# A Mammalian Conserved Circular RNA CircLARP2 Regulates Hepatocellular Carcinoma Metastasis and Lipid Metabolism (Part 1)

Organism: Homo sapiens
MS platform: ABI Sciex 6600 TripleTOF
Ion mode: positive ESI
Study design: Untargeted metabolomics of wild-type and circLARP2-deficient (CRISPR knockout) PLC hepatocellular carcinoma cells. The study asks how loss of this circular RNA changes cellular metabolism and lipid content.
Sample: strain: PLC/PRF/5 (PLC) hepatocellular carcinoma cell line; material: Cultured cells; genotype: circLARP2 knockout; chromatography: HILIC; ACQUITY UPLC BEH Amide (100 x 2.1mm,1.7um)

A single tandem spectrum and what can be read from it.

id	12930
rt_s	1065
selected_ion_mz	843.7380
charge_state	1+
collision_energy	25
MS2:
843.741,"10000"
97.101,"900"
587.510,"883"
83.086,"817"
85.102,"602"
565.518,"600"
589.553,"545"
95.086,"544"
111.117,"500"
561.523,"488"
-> Ion formula probably C52H100NaO6+.
